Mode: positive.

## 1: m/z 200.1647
1) 81.0701 [100] C6H9+
2) 85.0649 [33] C5H9O+
3) 91.0543 [8] C7H7+
4) 95.0856 [85] C7H11+
5) 99.0805 [5] C6H11O+
6) 105.0700 [10] C8H9+
7) 119.0856 [10] C9H11+
8) 121.1012 [8] C9H13+
9) 123.1169 [10] C9H15+
10) 137.1326 [44] C10H17+
11) 147.1169 [44] C11H15+
12) 165.1275 [37] C11H17O+
13) 183.1381 [18] C11H19O2+
14) 200.1643 [8] C11H22NO2+ precursor
Interpretation: The ion is C11H22NO2+. RT = 6.2 min

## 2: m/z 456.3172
1) 87.0443 [6] C4H7O2+
2) 89.0598 [12] C4H9O2+
3) 97.1013 [4] C7H13+
4) 101.0598 [9] C5H9O2+
5) 121.1013 [7] C9H13+
6) 133.0860 [10]
7) 139.1118 [13] C9H15O+
8) 157.1225 [100] C9H17O2+
9) 239.1491 [4] C10H23O6+
10) 283.1753 [7] C12H27O7+
Interpretation: Ion C21H46NO9+, likely [M+NH4]+ of C21H42O9; structure open. RT = 6.1 min.
Ranked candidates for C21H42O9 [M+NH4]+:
  CCCCCCC(=O)OCCOCCOCCOCCOCCOCCOCCO: 0.50
  not listed: 0.50

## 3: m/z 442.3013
1) 83.0859 [10] C6H11+
2) 87.0442 [43] C4H7O2+
3) 89.0598 [66] C4H9O2+
4) 103.0753 [7] C5H11O2+
5) 125.0962 [17] C8H13O+
6) 127.0392 [19] C6H7O3+
7) 131.0705 [14] C6H11O3+
8) 133.0861 [46]
9) 143.1069 [100] C8H15O2+
10) 177.1120 [10] C8H17O4+
11) 187.1330 [14] C10H19O3+
12) 239.1492 [11] C10H23O6+
13) 283.1768 [13]
14) 425.2745 [7] C20H41O9+
Interpretation: Best ion formula, uncertain: C20H44NO9+. RT = 5.6 min

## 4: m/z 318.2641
1) 83.0857 [1] C6H11+
2) 88.0758 [10] C4H10NO+
3) 95.0856 [1] C7H11+
4) 97.1013 [1] C7H13+
5) 106.0863 [18] C4H12NO2+
6) 300.2535 [8] C17H34NO3+
7) 318.2641 [100] C17H36NO4+ precursor
Interpretation: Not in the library, but it fragments like a known compound (O=C(CCCCCCCCCO)N(CCO)CCO) offset by +42.0470 = +C3H6. (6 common, 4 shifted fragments) So [M+H]+ of C17H35NO4. Suggests C3H6 more (longer chain). The formula is firmer than the structure. RT = 5.7 min

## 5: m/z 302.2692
1) 81.0701 [2] C6H9+
2) 83.0857 [2]
3) 88.0758 [13] C4H10NO+
4) 95.0855 [3] C7H11+
5) 97.1013 [1] C7H13+
6) 106.0863 [20] C4H12NO2+
7) 109.1012 [3] C8H13+
8) 123.1168 [1] C9H15+
9) 284.2585 [18] C17H34NO2+
10) 302.2690 [100] C17H36NO3+ precursor
Interpretation: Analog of Thr-C13:0 (CCCCCCCCCCCCC(=O)NC(C(=O)O)C(C)O); mass difference -13.9793, +H2 -O. 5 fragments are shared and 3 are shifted. Ion C17H36NO3+, neutral C17H35NO3. Most simply a carbonyl reduced to CH2, position undetermined. The link is tentative. RT = 5.6 min

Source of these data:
Source given for the study: Ocean Environmental Samples
Instrument: Q Exactive
Study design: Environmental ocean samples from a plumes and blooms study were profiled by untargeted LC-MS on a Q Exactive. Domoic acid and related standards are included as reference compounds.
Method: Q Exactive LC-MS
Project: 220420 PlumesBlooms EnvMetabOrbi
